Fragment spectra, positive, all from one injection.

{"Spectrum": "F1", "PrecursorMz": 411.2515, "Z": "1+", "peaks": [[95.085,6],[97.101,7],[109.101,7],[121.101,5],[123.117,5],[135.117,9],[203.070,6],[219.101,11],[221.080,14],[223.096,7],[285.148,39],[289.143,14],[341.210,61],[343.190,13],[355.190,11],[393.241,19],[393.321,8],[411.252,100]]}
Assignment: Ion formula C26H35O4+; adduct and structure open. Retention 720 s.
Peak formulas, by exact mass: 95.085 C7H11+; 97.101 C7H13+; 109.101 C8H13+; 121.101 C9H13+; 123.117 C9H15+; 135.117 C10H15+; 203.070 C12H11O3+; 219.101 C13H15O3+; 221.080 C12H13O4+; 223.096 C12H15O4+; 285.148 C18H21O3+; 289.143 C17H21O4+; 341.210 C22H29O3+; 343.190 C21H27O4+; 355.190 C22H27O4+; 393.241 C26H33O3+; 411.252 precursor

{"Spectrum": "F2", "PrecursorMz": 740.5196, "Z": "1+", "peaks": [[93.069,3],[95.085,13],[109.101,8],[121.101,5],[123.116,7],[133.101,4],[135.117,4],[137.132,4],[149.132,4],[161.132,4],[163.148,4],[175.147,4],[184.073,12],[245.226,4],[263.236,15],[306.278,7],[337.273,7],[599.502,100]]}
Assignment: Ion formula C41H75NO8P+; adduct and structure open. Class: Glycerophospholipids. Retention 1118 s.
Peak formulas, by exact mass: 95.085 C7H11+; 109.101 C8H13+; 121.101 C9H13+; 123.116 C9H15+; 133.101 C10H13+; 137.132 C10H17+; 184.073 C5H15NO4P+; 263.236 C18H31O+; 306.278 C20H36NO+; 337.273 C21H37O3+; 599.502 C39H67O4+

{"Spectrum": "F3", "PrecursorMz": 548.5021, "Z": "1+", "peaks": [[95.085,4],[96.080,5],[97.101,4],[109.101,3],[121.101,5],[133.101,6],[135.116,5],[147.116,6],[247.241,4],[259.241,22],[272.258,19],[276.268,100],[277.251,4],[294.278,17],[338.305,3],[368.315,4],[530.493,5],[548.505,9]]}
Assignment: Ion formula C35H66NO3+; adduct and structure open. Retention 1114 s.
Peak formulas, by exact mass: 95.085 C7H11+; 96.080 C6H10N+; 121.101 C9H13+; 133.101 C10H13+; 135.116 C10H15+; 147.116 C11H15+; 259.241 C19H31+; 272.258 C16H34NO2+; 276.268 C19H34N+; 277.251 C19H33O+; 294.278 C19H36NO+; 530.493 C35H64NO2+; 548.505 precursor

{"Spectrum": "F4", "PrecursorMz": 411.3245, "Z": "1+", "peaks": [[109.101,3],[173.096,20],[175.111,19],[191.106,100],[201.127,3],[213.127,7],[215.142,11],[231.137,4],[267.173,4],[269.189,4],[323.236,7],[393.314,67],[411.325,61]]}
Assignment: Ion formula C28H43O2+; adduct and structure open. Class: Steroids and steroid derivatives. Retention 624 s.
Chance of each structure: C=C(CCC(C)C1CCC2C3=C(CCC21C)C1(C)CCC(O)CC1=CC3=O)C(C)C as [M+H]+ (in silico) 0.10; Ergosterol peroxide, CC(C)C(C)C=CC(C)C1CCC2C1(C)CCC1C23C=CC2(CC(O)CCC12C)OO3 as [M+H-H2O]+ 0.04; none of these 0.86
Peak formulas, by exact mass: 173.096 C12H13O+; 175.111 C12H15O+; 191.106 C12H15O2+; 213.127 C15H17O+; 215.142 C15H19O+; 231.137 C15H19O2+; 267.173 C19H23O+; 269.189 C19H25O+; 323.236 C23H31O+; 393.314 C28H41O+; 411.325 precursor

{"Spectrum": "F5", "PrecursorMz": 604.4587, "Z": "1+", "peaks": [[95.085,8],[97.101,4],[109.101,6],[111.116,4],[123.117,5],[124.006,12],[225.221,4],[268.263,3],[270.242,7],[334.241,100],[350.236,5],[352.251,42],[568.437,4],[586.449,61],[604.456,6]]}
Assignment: C33H66NO6S+; most likely C33H65NO6S as [M+H]+. No structure assigned. Class: Fatty Acyls. Retention 777 s.
Chance of each structure for C33H65NO6S [M+H]+: CCCCCCCCC=CCCCCC(O)C(=O)NC(CS(=O)(=O)O)C(O)CCCCCCCCCCCCCC 0.12; none of these 0.88
Peak formulas, by exact mass: 95.085 C7H11+; 109.101 C8H13+; 123.117 C9H15+; 124.006 C2H6NO3S+; 225.221 C15H29O+; 270.242 C16H32NO2+; 334.241 C17H36NO3S+; 350.236 C17H36NO4S+; 352.251 C17H38NO4S+; 586.449 C33H64NO5S+; 604.456 precursor

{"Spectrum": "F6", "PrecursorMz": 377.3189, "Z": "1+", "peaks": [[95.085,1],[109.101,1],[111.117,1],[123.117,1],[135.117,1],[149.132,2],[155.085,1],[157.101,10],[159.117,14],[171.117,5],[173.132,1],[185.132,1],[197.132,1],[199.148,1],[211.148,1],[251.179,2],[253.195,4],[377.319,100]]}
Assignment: Ion formula C28H41+; adduct and structure open. Retention 677 s.
Chance of each structure for C28H44O2 [M+H-2H2O]+: CC1=C(C=CC2=CCCC3(C)C2CCC3C(C)C=CC(C)C(C)C)CC(O)CC1O 0.06; CC(C)C(C)C=CC(C)C1CCC2C3=C(CCC21C)C1(C)CCC(O)CC1(O)C=C3 (in silico) 0.05; none of these 0.89
Peak formulas, by exact mass: 95.085 C7H11+; 109.101 C8H13+; 111.117 C8H15+; 123.117 C9H15+; 135.117 C10H15+; 149.132 C11H17+; 157.101 C12H13+; 159.117 C12H15+; 171.117 C13H15+; 173.132 C13H17+; 185.132 C14H17+; 197.132 C15H17+; 199.148 C15H19+; 211.148 C16H19+; 251.179 C19H23+; 253.195 C19H25+; 377.319 precursor

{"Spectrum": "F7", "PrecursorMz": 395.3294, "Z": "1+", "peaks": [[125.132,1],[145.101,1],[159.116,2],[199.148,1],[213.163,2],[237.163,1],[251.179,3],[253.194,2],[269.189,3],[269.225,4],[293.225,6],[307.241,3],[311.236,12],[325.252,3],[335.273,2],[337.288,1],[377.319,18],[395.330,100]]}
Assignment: Ion formula C28H43O+; adduct and structure open. Class: Steroids and steroid derivatives. Retention 725 s.
Peak formulas, by exact mass: 125.132 C9H17+; 145.101 C11H13+; 159.116 C12H15+; 199.148 C15H19+; 213.163 C16H21+; 237.163 C18H21+; 251.179 C19H23+; 253.194 C19H25+; 269.189 C19H25O+; 269.225 C20H29+; 293.225 C22H29+; 307.241 C23H31+; 311.236 C22H31O+; 325.252 C23H33O+; 335.273 C25H35+; 337.288 C25H37+; 377.319 C28H41+; 395.330 precursor

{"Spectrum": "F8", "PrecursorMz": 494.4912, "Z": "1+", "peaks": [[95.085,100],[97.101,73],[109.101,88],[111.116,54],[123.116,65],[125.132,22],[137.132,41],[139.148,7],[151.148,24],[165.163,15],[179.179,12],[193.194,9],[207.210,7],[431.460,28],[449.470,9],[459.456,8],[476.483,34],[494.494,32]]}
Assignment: Ion formula C32H64NO2+; adduct and structure open. Retention 657 s.
Peak formulas, by exact mass: 95.085 C7H11+; 97.101 C7H13+; 109.101 C8H13+; 111.116 C8H15+; 123.116 C9H15+; 125.132 C9H17+; 137.132 C10H17+; 139.148 C10H19+; 151.148 C11H19+; 165.163 C12H21+; 179.179 C13H23+; 193.194 C14H25+; 207.210 C15H27+; 431.460 C31H59+; 449.470 C31H61O+; 459.456 C32H59O+; 476.483 C32H62NO+; 494.494 precursor

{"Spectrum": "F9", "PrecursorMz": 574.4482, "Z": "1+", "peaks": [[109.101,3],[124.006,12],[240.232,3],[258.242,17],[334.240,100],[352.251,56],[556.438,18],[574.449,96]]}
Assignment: Ion formula C32H64NO5S+; adduct and structure open. Class: Fatty Acyls. Retention 755 s.
Peak formulas, by exact mass: 124.006 C2H6NO3S+; 258.242 C15H32NO2+; 334.240 C17H36NO3S+; 352.251 C17H38NO4S+; 556.438 C32H62NO4S+; 574.449 precursor

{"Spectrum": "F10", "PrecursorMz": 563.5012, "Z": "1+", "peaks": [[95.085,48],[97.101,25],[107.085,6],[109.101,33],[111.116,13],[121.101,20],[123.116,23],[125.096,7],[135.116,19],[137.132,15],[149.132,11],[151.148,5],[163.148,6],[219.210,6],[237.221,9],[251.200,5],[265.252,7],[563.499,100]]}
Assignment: Ion formula C36H67O4+; adduct and structure open. Class: Glycerolipids. Retention 988 s.
Peak formulas, by exact mass: 95.085 C7H11+; 97.101 C7H13+; 107.085 C8H11+; 109.101 C8H13+; 111.116 C8H15+; 121.101 C9H13+; 123.116 C9H15+; 125.096 C8H13O+; 135.116 C10H15+; 137.132 C10H17+; 149.132 C11H17+; 151.148 C11H19+; 163.148 C12H19+; 219.210 C16H27+; 237.221 C16H29O+; 251.200 C16H27O2+; 265.252 C18H33O+; 563.499 precursor

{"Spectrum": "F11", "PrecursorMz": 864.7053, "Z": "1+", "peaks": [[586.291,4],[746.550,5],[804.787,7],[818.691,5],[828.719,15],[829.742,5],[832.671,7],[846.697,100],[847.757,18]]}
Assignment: Ion formula C55H94NO6+; adduct and structure open. Retention 905 s.
Peak formulas, by exact mass: 846.697 C55H92NO5+

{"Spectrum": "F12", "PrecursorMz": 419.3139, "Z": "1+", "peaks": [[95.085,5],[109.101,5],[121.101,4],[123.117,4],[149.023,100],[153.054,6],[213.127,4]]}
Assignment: C26H43O4+; most likely C26H42O4 as [M+H]+. No structure assigned. Class: Benzene and substituted derivatives. Retention 871 s.
Chance of each structure for C26H42O4 [M+H]+: 2-(16-methylheptadecoxycarbonyl)benzoic acid, CC(C)CCCCCCCCCCCCCCCOC(=O)c1ccccc1C(=O)O 0.06; Diisononyl phthalate, CC(C)CCCCCCOC(=O)c1ccccc1C(=O)OCCCCCCC(C)C 0.05; 2-octadecoxycarbonylbenzoic acid, CCCCCCCCCCCCCCCCCCOC(=O)c1ccccc1C(=O)O 0.04; none of these 0.85
Peak formulas, by exact mass: 95.085 C7H11+; 109.101 C8H13+; 149.023 C8H5O3+; 153.054 C8H9O3+

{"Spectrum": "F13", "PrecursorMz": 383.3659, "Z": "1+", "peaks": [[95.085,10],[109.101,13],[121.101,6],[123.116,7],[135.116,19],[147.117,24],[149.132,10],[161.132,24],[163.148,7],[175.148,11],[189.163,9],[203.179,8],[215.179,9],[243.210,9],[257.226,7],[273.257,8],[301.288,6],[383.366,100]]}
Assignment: Ion formula C28H47+; adduct and structure open. Class: Steroids and steroid derivatives. Retention 895 s.
Chance of each structure: Campesterol, CC(C)C(C)CCC(C)C1CCC2C3CC=C4CC(O)CCC4(C)C3CCC12C as [M+H-H2O]+ 0.26; 6alpha-hydroxycampestanol, CC(C)C(C)CCC(C)C1CCC2C3CC(O)C4CC(O)CCC4(C)C3CCC12C as [M+H-2H2O]+ 0.04; none of these 0.70
Peak formulas, by exact mass: 95.085 C7H11+; 109.101 C8H13+; 121.101 C9H13+; 123.116 C9H15+; 135.116 C10H15+; 147.117 C11H15+; 149.132 C11H17+; 161.132 C12H17+; 163.148 C12H19+; 175.148 C13H19+; 189.163 C14H21+; 203.179 C15H23+; 215.179 C16H23+; 243.210 C18H27+; 257.226 C19H29+; 273.257 C20H33+; 301.288 C22H37+; 383.366 precursor

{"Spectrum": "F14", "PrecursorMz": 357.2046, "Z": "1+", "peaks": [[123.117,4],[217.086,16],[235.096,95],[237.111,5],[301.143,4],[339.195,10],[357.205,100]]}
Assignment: Ion formula C22H29O4+; adduct and structure open. Possibly formed in the source. Retention 764 s.
Peak formulas, by exact mass: 123.117 C9H15+; 217.086 C13H13O3+; 235.096 C13H15O4+; 237.111 C13H17O4+; 339.195 C22H27O3+; 357.205 precursor

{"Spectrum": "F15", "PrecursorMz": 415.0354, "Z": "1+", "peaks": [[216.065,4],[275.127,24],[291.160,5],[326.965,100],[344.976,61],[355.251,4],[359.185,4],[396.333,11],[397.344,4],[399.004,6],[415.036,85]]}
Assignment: Unknown. Retention 690 s.

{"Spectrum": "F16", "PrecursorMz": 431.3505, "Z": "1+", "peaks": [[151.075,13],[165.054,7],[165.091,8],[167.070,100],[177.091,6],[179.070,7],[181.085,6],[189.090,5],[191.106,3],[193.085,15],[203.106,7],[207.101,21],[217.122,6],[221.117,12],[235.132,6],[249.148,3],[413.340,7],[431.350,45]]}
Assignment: Ion formula C28H47O3+; adduct and structure open. Class: Prenol lipids. Retention 987 s.
Peak formulas, by exact mass: 151.075 C9H11O2+; 165.054 C9H9O3+; 165.091 C10H13O2+; 167.070 C9H11O3+; 177.091 C11H13O2+; 179.070 C10H11O3+; 181.085 C10H13O3+; 189.090 C12H13O2+; 193.085 C11H13O3+; 203.106 C13H15O2+; 207.101 C12H15O3+; 217.122 C14H17O2+; 221.117 C13H17O3+; 235.132 C14H19O3+; 413.340 C28H45O2+; 431.350 precursor

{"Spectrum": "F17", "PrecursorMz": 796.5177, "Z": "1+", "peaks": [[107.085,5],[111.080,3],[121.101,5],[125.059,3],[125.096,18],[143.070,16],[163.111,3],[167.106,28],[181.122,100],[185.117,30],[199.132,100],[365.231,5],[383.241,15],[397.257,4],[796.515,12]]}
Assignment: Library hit: Trinactin; C43H70O12; [M+NH4]+; CCC1CC2CCC(O2)C(C)C(=O)OC(CC)CC2CCC(O2)C(C)C(=O)OC(CC)CC2CCC(O2)C(C)C(=O)OC(C)CC2CCC(O2)C(C)C(=O)O1. Belongs to Phenylpropanoids and polyketides / Macrolides and analogues. Retention 624 s.
Peak formulas, by exact mass: 107.085 C8H11+; 111.080 C7H11O+; 121.101 C9H13+; 125.096 C8H13O+; 143.070 C7H11O3+; 163.111 C11H15O+; 167.106 C10H15O2+; 181.122 C11H17O2+; 185.117 C10H17O3+; 199.132 C11H19O3+; 365.231 C21H33O5+; 383.241 C21H35O6+; 397.257 C22H37O6+; 796.515 precursor

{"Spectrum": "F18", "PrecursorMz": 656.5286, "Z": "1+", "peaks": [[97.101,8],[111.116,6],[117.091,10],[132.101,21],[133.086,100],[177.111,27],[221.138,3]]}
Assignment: Ion formula C34H74NO10+; adduct and structure open. Class: Organooxygen compounds. Retention 632 s.
Peak formulas, by exact mass: 97.101 C7H13+; 111.116 C8H15+; 117.091 C6H13O2+

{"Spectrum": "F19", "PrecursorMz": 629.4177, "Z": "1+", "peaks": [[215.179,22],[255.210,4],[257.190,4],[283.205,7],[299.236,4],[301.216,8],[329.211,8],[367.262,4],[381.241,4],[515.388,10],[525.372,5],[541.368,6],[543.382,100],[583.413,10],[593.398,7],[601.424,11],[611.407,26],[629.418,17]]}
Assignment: Ion formula C41H57O5+; adduct and structure open. Retention 954 s.
Peak formulas, by exact mass: 215.179 C16H23+; 283.205 C20H27O+; 301.216 C20H29O2+; 329.211 C21H29O3+; 381.241 C25H33O3+; 515.388 C36H51O2+; 525.372 C37H49O2+; 541.368 C37H49O3+; 543.382 C37H51O3+; 583.413 C40H55O3+; 593.398 C41H53O3+; 601.424 C40H57O4+; 611.407 C41H55O4+; 629.418 precursor

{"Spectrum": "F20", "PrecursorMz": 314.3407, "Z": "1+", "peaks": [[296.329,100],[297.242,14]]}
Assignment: Ion formula C20H44NO+; adduct and structure open. Retention 739 s.
Chance of each structure for C20H43NO [M+H]+: Paecilaminol, CCC(C)CC(C)CCCCCCCCCCC(O)C(C)N 0.22; none of these 0.78
Peak formulas, by exact mass: 296.329 C20H42N+

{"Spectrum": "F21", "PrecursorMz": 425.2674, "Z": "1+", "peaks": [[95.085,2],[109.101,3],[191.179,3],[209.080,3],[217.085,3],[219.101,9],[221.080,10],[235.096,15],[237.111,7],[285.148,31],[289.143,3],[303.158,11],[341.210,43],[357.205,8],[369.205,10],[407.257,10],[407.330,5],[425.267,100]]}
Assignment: Best ion formula, uncertain: C27H37O4+. Retention 768 s.
Peak formulas, by exact mass: 95.085 C7H11+; 109.101 C8H13+; 191.179 C14H23+; 209.080 C11H13O4+; 217.085 C13H13O3+; 219.101 C13H15O3+; 221.080 C12H13O4+; 235.096 C13H15O4+; 237.111 C13H17O4+; 285.148 C18H21O3+; 289.143 C17H21O4+; 303.158 C18H23O4+; 341.210 C22H29O3+; 357.205 C22H29O4+; 369.205 C23H29O4+; 407.257 C27H35O3+; 425.267 precursor

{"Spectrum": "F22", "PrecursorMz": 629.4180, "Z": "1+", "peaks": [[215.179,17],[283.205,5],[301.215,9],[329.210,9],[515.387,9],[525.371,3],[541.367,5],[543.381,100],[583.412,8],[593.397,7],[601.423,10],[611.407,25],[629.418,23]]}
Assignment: C41H57O5+; most likely C41H56O5 as [M+H]+. No structure assigned. Retention 1058 s.
Chance of each structure for C41H56O5 [M+H]+: CC1(C)CCCC2(C)C3CC(=O)C45CC(CC6CC7=C(C8CC9C(C)(C=O)CCCC9(C)CC8CC7=O)C4O6)OC=C5C3CCC12 (in silico) 0.11; CC1(C)CCCC2(C)CC3CC(=O)C4=C(C3CC12)C1OC(C4)CC2CC13C(=O)CC1C(CCC4C(C)(C)CCC(=O)C14C)C3=CO2 (in silico) 0.04; none of these 0.85
Peak formulas, by exact mass: 215.179 C16H23+; 283.205 C20H27O+; 301.215 C20H29O2+; 329.210 C21H29O3+; 515.387 C36H51O2+; 541.367 C37H49O3+; 543.381 C37H51O3+; 583.412 C40H55O3+; 593.397 C41H53O3+; 601.423 C40H57O4+; 611.407 C41H55O4+; 629.418 precursor

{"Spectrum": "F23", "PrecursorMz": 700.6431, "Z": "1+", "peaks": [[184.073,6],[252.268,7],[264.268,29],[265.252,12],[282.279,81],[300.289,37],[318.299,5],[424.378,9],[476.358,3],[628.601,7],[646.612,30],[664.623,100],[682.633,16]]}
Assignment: Ion formula C42H86NO6+; adduct and structure open. Class: Sphingolipids. Retention 1118 s.
Peak formulas, by exact mass: 252.268 C17H34N+; 264.268 C18H34N+; 265.252 C18H33O+; 282.279 C18H36NO+; 300.289 C18H38NO2+; 318.299 C18H40NO3+; 628.601 C42H78NO2+; 646.612 C42H80NO3+; 664.623 C42H82NO4+; 682.633 C42H84NO5+

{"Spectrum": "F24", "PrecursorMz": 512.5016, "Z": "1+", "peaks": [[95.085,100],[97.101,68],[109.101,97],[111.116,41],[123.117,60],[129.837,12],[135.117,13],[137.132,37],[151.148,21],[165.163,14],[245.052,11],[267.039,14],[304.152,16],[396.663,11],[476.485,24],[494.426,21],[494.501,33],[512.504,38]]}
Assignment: Ion formula C32H66NO3+; adduct and structure open. Retention 657 s.
Peak formulas, by exact mass: 95.085 C7H11+; 97.101 C7H13+; 109.101 C8H13+; 111.116 C8H15+; 123.117 C9H15+; 135.117 C10H15+; 137.132 C10H17+; 151.148 C11H19+; 165.163 C12H21+; 512.504 precursor

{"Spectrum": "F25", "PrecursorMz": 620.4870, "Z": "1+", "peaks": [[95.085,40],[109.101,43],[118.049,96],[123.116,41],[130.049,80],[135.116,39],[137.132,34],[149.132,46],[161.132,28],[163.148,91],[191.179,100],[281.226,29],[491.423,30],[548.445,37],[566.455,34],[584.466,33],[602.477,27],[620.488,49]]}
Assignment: C37H66NO6+; most likely C37H65NO6 as [M+H]+. No structure assigned. Retention 1101 s.
Peak formulas, by exact mass: 95.085 C7H11+; 109.101 C8H13+; 118.049 C4H8NO3+; 123.116 C9H15+; 130.049 C5H8NO3+; 135.116 C10H15+; 137.132 C10H17+; 149.132 C11H17+; 161.132 C12H17+; 163.148 C12H19+; 191.179 C14H23+; 281.226 C21H29+; 491.423 C35H55O+; 548.445 C37H58NO2+; 566.455 C37H60NO3+; 584.466 C37H62NO4+; 602.477 C37H64NO5+; 620.488 precursor

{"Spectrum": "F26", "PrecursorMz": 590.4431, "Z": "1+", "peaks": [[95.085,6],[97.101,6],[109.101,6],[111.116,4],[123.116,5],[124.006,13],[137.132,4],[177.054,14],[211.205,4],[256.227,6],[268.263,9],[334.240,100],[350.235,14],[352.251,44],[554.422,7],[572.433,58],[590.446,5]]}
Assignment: C32H64NO6S+; most likely C32H63NO6S as [M+H]+. No structure assigned. Class: Fatty Acyls. Retention 720 s.
Chance of each structure for C32H63NO6S [M+H]+: CC(C)CCCCCCCCCCCC(O)C(CS(=O)(=O)O)NC(=O)C(=O)CCCCCCCCCCC(C)C 0.19; CCCCCC=CCCCCCCC(O)C(=O)NC(CS(=O)(=O)O)C(O)CCCCCCCCCCCCCC 0.09; none of these 0.72
Peak formulas, by exact mass: 95.085 C7H11+; 97.101 C7H13+; 109.101 C8H13+; 111.116 C8H15+; 123.116 C9H15+; 124.006 C2H6NO3S+; 137.132 C10H17+; 177.054 C10H9O3+; 256.227 C15H30NO2+; 268.263 C17H34NO+; 334.240 C17H36NO3S+; 350.235 C17H36NO4S+; 352.251 C17H38NO4S+; 554.422 C32H60NO4S+; 572.433 C32H62NO5S+; 590.446 precursor

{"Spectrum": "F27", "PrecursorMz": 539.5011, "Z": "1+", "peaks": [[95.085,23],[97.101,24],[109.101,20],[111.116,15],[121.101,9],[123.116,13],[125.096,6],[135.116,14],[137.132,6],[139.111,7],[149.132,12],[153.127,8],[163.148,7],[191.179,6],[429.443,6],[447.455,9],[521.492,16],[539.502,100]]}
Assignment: Ion formula C34H67O4+; adduct and structure open. Retention 922 s.
Peak formulas, by exact mass: 95.085 C7H11+; 97.101 C7H13+; 109.101 C8H13+; 111.116 C8H15+; 121.101 C9H13+; 123.116 C9H15+; 125.096 C8H13O+; 135.116 C10H15+; 137.132 C10H17+; 139.111 C9H15O+; 149.132 C11H17+; 153.127 C10H17O+; 163.148 C12H19+; 191.179 C14H23+; 429.443 C31H57+; 447.455 C31H59O+; 521.492 C34H65O3+; 539.502 precursor

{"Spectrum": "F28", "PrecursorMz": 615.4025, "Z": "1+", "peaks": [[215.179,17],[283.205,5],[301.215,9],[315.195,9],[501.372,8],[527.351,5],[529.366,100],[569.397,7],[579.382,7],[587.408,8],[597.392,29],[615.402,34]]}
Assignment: C40H55O5+; most likely C40H54O5 as [M+H]+. No structure assigned. Retention 725 s.
Peak formulas, by exact mass: 215.179 C16H23+; 283.205 C20H27O+; 301.215 C20H29O2+; 315.195 C20H27O3+; 501.372 C35H49O2+; 527.351 C36H47O3+; 529.366 C36H49O3+; 569.397 C39H53O3+; 579.382 C40H51O3+; 587.408 C39H55O4+; 597.392 C40H53O4+; 615.402 precursor

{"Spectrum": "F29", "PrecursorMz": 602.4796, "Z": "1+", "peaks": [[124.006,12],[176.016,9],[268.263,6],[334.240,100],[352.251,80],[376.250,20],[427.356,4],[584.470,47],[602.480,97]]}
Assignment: Ion formula C34H68NO5S+; adduct and structure open. This ion alone may not settle the call. Retention 806 s.
Peak formulas, by exact mass: 124.006 C2H6NO3S+; 268.263 C17H34NO+; 334.240 C17H36NO3S+; 352.251 C17H38NO4S+; 376.250 C19H38NO4S+; 584.470 C34H66NO4S+; 602.480 precursor

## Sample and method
Source given for the study: soil microbial community
MS platform: LTQ Orbitrap Velos Pro
Preparation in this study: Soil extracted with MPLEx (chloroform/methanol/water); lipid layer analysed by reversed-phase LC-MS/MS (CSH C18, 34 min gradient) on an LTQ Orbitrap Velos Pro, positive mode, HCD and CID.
This injection: material: arid grassland soil; treatment: dry soil, no rewetting; method: LC-MS/MS positive mode, reversed-phase lipidomics; time: 0 min after wet-up
Title: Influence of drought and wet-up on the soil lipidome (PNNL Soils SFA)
Tags: soil lipidomics, drought, wet-up
